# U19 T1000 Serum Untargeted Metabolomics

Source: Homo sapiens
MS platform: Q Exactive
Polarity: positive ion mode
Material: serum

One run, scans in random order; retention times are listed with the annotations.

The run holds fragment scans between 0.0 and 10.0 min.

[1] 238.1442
strong (>30%): 178.123 [C11H16NO+ (C2H4O2 lost)] 238.144 [precursor]
medium (5-30%): 55.055 [C4H7+ (C9H13NO3 lost)] 60.081 [C3H10N+ (C10H10O3 lost)] 69.070 [C5H9+ (C8H11NO3 lost)] 86.097 [C5H12N+ (C8H8O3 lost)] 86.116 90.977 91.891 95.086 [C7H11+ (C6H9NO3 lost)] 105.034 [C7H5O+ (C6H15NO2 lost)] 107.086 [C8H11+ (C5H9NO3 lost)] 107.967 109.102 [C8H13+ (C5H7NO3 lost)] 119.044 121.101 [C9H13+ (C4H7NO3 lost)] 123.081 [C8H11O+ (C5H9NO2 lost)] 126.128 [C8H16N+ (C5H4O3 lost)] 135.045 [C8H7O2+ (C5H13NO lost)] 137.060 [C8H9O2+ (C5H11NO lost)] 137.097 [C9H13O+ (C4H7NO2 lost)] 146.060 147.069 161.132 [C12H17+ (CH3NO3 lost)] 165.853 179.126 194.118 [C11H16NO2+ (C2H4O lost)] 198.222
ID: Ion formula C13H20NO3+; adduct and structure open. Eluted at 4.1 min.

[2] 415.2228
strong (>30%): 190.087 [C11H12NO2+] 415.223 [precursor]
medium (5-30%): 110.097 [C7H12N+] 226.145 [C12H20NO3+ (C11H11NO2 lost)] 271.145 [C16H19N2O2+ (C7H12O3 lost)] 383.197 [C22H27N2O4+ (CH4O lost)]
weak (<5%): 56.050 [C3H6N+] 70.066 [C4H8N+] 80.948 82.945 90.977 91.891 108.081 [C7H10N+] 129.055 [C6H9O3+] 130.924 145.145 168.102 [C9H14NO2+] 191.090 220.936 226.154 288.923 297.160 [C18H21N2O2+ (C5H10O3 lost)] 299.176 [C18H23N2O2+ (C5H8O3 lost)] 316.387 350.654 379.884 384.200 397.211
ID: Likely formula C23H30N2O5 ([M+H]+, ion C23H31N2O5+). Eluted at 3.4 min.
Chance of each structure for C23H30N2O5 [M+H]+: CCC1CN2CCC3(C(=O)Nc4cccc(OC)c43)C2CC1C(=COC)C(=O)OC (0.11) | none of these (0.89)

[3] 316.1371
strong (>30%): 316.137 [precursor]
medium (5-30%): 143.032 [C4H8NaO4+ (C8H15NO3 lost)] 154.084 [C6H13NNaO2+ (C6H10O5 lost)] 196.095 [C8H15NNaO3+ (C4H8O4 lost)] 201.061 202.069 [C6H13NNaO5+ (C6H10O2 lost)] 236.126 [C11H19NNaO3+ (CH4O4 lost)] 280.116
weak (<5%): 80.948 113.021 [C3H6NaO3+] 144.035 149.019 164.030 164.921 167.032 168.063 [C6H11NNaO3+ (C6H12O4 lost)] 169.986 173.043 [C5H10NaO5+ (C7H13NO2 lost)] 176.066 184.980 191.041 197.098 218.115 226.105 [C9H17NNaO4+ (C3H6O3 lost)] 237.130 254.136 [C11H21NNaO4+ (CH2O3 lost)] 272.147 [C11H23NNaO5+ (CO2 lost)] 298.126 [C12H21NNaO6+ (H2O lost)]
ID: Likely formula C12H23NO7 ([M+Na]+, ion C12H23NNaO7+). Eluted at 0.4 min.
Chance of each structure for C12H23NO7 [M+Na]+: CC(C)CC(NC(C=O)C(O)C(O)C(O)CO)C(=O)O (0.09) | CCC(C)C(NC(C=O)C(O)C(O)C(O)CO)C(=O)O (in silico) (0.08) | none of these (0.83)

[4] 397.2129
strong (>30%): 397.213 [precursor]
medium (5-30%): 89.060 174.092 [C11H12NO+] 227.119 [C14H15N2O+ (C9H14O3 lost)] 262.923 281.165 [C18H21N2O+ (C5H8O3 lost)]
weak (<5%): 64.978 90.977 115.127 117.070 [C9H9+] 131.107 [C7H15O2+] 133.866 226.144 [C12H20NO3+ (C11H9NO lost)] 299.880 327.710 343.178 [C20H25NO4+•] 375.067 381.182 [C22H25N2O4+ (CH4 lost)]
ID: Ion formula C23H29N2O4+; adduct and structure open. Eluted at 3.9 min.
Chance of each structure: Paynantheine, C=CC1CN2CCc3c([nH]c4cccc(OC)c34)C2CC1C(=COC)C(=O)OC as [M+H]+ (0.05) | 7-Hydroxymitragynine, CCC1CN2CCC3(O)C(=Nc4cccc(OC)c43)C2CC1C(=COC)C(=O)OC as [M+H-H2O]+ (0.04) | CCC1CN2CCC3=c4c(OC)cccc4=NC3=C2CC1C(=COC)C(=O)OC as [M+H]+ (0.03) | none of these (0.88)

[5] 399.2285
strong (>30%): 174.092 [C11H12NO+] 399.228 [precursor]
medium (5-30%): 89.060 110.097 [C7H12N+] 175.095 226.144 [C12H20NO3+ (C11H11NO lost)] 238.144 [C13H20NO3+ (C10H11NO lost)] 367.202 [C22H27N2O3+ (CH4O lost)]
weak (<5%): 59.050 87.044 103.075 115.039 117.070 128.954 129.055 [C6H9O3+] 133.086 159.068 160.076 [C10H10NO+] 166.087 168.102 [C9H14NO2+] 188.107 194.119 [C11H16NO2+] 200.108 [C13H14NO+ (C10H17NO3 lost)] 202.123 [C13H16NO+ (C10H15NO3 lost)] 227.148 239.147 326.176 328.155 [C19H22NO4+ (C4H9N lost)]
ID: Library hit: Mitragynine; C23H30N2O4; [M+H]+; CCC1CN2CCc3c([nH]c4cccc(OC)c34)C2CC1C(=COC)C(=O)OC. A positional isomer or stereoisomer could give the same spectrum. Eluted at 3.6 min.

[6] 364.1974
strong (>30%): 107.086 [C8H11+] 135.117 [C10H15+] 153.128 [C10H17O+]
medium (5-30%): 81.070 [C6H9+] 90.977 93.070 [C7H9+] 95.086 [C7H11+] 108.089 136.121 141.019 [C6H5O4+] 154.131 159.029 [C6H7O5+] 265.144 311.150 [C16H23O6+ (2 H2O + NH3 lost)]
weak (<5%): 62.902 71.013 79.055 [C6H7+] 85.029 [C4H5O2+] 108.137 108.871 113.024 123.081 [C8H11O+] 137.133 293.138
ID: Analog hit: 2-(hydroxymethyl)-6-[4-(hydroxymethyl)-1-propan-2-ylcyclohex-3-en-1-yl]oxyoxane-3,4,5-triol | CC(C)C1(OC2OC(CO)C(O)C(O)C2O)CC=C(CO)CC1 | [M+NH4]+ | delta +13.9793 | +O -H2. (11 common, 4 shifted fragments) Likely C16H26O8, observed as [M+NH4]+. Treat the relationship as a lead only. Eluted at 3.0 min.

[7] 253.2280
strong (>30%): 253.228 [precursor]
medium (5-30%): 69.070 [C5H9+ (C10H20N2O lost)] 73.040 [C2H5N2O+ (C13H24 lost)] 82.945 83.086 [C6H11+ (C9H18N2O lost)] 95.086 [C7H11+ (C8H18N2O lost)] 97.101 [C7H13+ (C8H16N2O lost)] 109.101 [C8H13+ (C7H16N2O lost)] 183.150 [C10H19N2O+ (C5H10 lost)] 193.196 [C14H25+ (CH4N2O lost)] 212.238
weak (<5%): 60.045 [C2H6NO+ (C13H23N lost)] 61.040 81.070 [C6H9+ (C9H20N2O lost)] 87.044 89.127 91.892 113.071 [C5H9N2O+ (C10H20 lost)] 137.097 [C9H13O+ (C6H16N2 lost)] 137.905 173.893 197.817 236.808
ID: Ion formula C15H29N2O+; adduct and structure open. Eluted at 5.0 min.

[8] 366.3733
strong (>30%): 284.295 [C18H38NO+ (C6H10 lost)] 366.374 [precursor]
medium (5-30%): 199.967 285.298
weak (<5%): 55.055 55.936 57.070 [C4H9+] 60.018 64.010 74.066 88.076 [C4H10NO+] 102.092 125.028 129.110 195.221 195.962 237.225 237.292 238.154 244.250
ID: Likely formula C24H47NO ([M+H]+, ion C24H48NO+). Eluted at 7.8 min.
Chance of each structure for C24H47NO [M+H]+: N-cyclohexyloctadecanamide, CCCCCCCCCCCCCCCCCC(=O)NC1CCCCC1 (0.47) | none of these (0.53)

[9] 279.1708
strong (>30%): 120.081 [C8H10N+ (C7H13NO3 lost)]
medium (5-30%): 80.948 86.097 [C5H12N+ (C10H11NO3 lost)] 121.085
weak (<5%): 132.102 [C6H14NO2+ (C9H9NO lost)] 204.044 279.171 [precursor]
ID: Neutral formula C15H22N2O3 ([M+H]+); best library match H-Phe-Leu-OH, SMILES CC(C)CC(NC(=O)C(N)Cc1ccccc1)C(=O)O. Could also be Phenylalanylisoleucine (CCC(C)C(NC(=O)C(N)Cc1ccccc1)C(=O)O). Eluted at 2.6 min.

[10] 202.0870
strong (>30%): 184.076 [C12H10NO+ (H2O lost)] 202.087 [precursor]
medium (5-30%): 156.081 [C11H10N+ (CH2O2 lost)] 185.080
ID: Formula C12H11NO2 ([M+H]+), rings plus double bonds: 8. No structure assigned. Eluted at 1.0 min.

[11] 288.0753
strong (>30%): 90.977 126.022 [C2H8NO3S+ (C6H10O5 lost)] 138.022 [C3H8NO3S+ (C5H10O5 lost)] 252.054 [C8H14NO6S+ (2 H2O lost)] 270.065 [C8H16NO7S+ (H2O lost)]
medium (5-30%): 91.892 97.029 [C5H5O2+ (C3H13NO6S lost)] 123.073 127.039 [C6H7O3+ (C2H11NO5S lost)] 159.830 160.164 161.019 162.022 163.035 169.986 175.108 204.033 [C7H10NO4S+ (CH8O4 lost)] 220.935 244.003 271.068 272.862
ID: Likely formula C8H17NO8S ([M+H]+, ion C8H18NO8S+). Eluted at 0.5 min.
Chance of each structure for C8H17NO8S [M+H]+: O=C(CNCCS(=O)(=O)O)C(O)C(O)C(O)CO (0.13) | none of these (0.87)

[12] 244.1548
strong (>30%): 85.029 [C4H5O2+ (C8H17NO2 lost)] 244.155 [precursor]
medium (5-30%): 60.081 [C3H10N+ (C9H12O4 lost)] 83.049 [C5H7O+ (C7H15NO3 lost)] 102.092 [C5H12NO+ (C7H10O3 lost)] 113.964 185.081 [C9H13O4+ (C3H9N lost)] 186.085 193.138
weak (<5%): 53.019 53.957 85.965 91.891 101.060 [C5H9O2+ (C7H13NO2 lost)] 142.063 205.756
ID: CAR 5:1, C12H21NO4, [M+H]+; acylcarnitine by its class-specific fragments. The chain is known only by its carbons and double bonds. Eluted at 1.4 min.

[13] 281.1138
strong (>30%): 107.049 [C7H7O+ (C6H10N2O4 lost)] 130.050 [C5H8NO3+ (C8H9NO2 lost)]
medium (5-30%): 80.948 82.945 84.045 [C4H6NO+ (C9H11NO4 lost)] 91.892 118.087 129.066 [C5H9N2O2+ (C8H8O3 lost)] 131.054 147.077 [C5H11N2O3+ (C8H6O2 lost)] 152.071 [C8H10NO2+ (C5H7NO3 lost)] 164.921 174.970 221.210 262.130
weak (<5%): 60.007 64.986 72.081 76.934 83.061 [C4H7N2+ (C9H10O5 lost)] 100.920 101.071 [C4H9N2O+ (C9H8O4 lost)]
ID: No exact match. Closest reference: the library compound, NC(=O)CCC(NC(=O)CCc1ccccc1)C(=O)O ([M+H]+ 279.1339), shifted by +1.9793 (+O -CH2). (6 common, 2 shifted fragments) Formula C13H16N2O5, [M+H]+. Treat the relationship as a lead only. Eluted at 0.7 min.

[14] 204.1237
strong (>30%): 86.097 [C5H12N+ (C4H6O4 lost)] 158.118 [C8H16NO2+ (CH2O2 lost)]
medium (5-30%): 69.070 [C5H9+ (C4H9NO4 lost)] 90.977 109.065 [C7H9O+ (C2H9NO3 lost)] 123.081 [C8H11O+ (CH7NO3 lost)] 132.102 [C6H14NO2+ (C3H4O2 lost)] 141.092 [C8H13O2+ (CH5NO2 lost)] 159.121 169.086 [C9H13O3+ (H2O + NH3 lost)]
weak (<5%): 58.066 66.887 72.067 72.081 79.055 87.100 126.128 [C8H16N+ (CH2O4 lost)] 204.124 [precursor]
ID: Ion formula C9H18NO4+; adduct and structure open. Eluted at 2.6 min.

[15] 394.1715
strong (>30%): 59.050 [C3H7O+] 109.101 [C8H13+] 137.097 [C9H13O+] 141.019 [C6H5O4+] 165.091 [C10H13O2+]
medium (5-30%): 50.919 67.055 [C5H7+] 79.055 [C6H7+] 85.028 [C4H5O2+] 105.993 107.049 [C7H7O+] 119.086 [C9H11+] 147.081 [C10H11O+] 163.996 166.095 183.102 [C10H15O3+] 242.287
weak (<5%): 51.925
ID: Likely formula C16H24O10 ([M+NH4]+, ion C16H28NO10+). Eluted at 2.1 min.
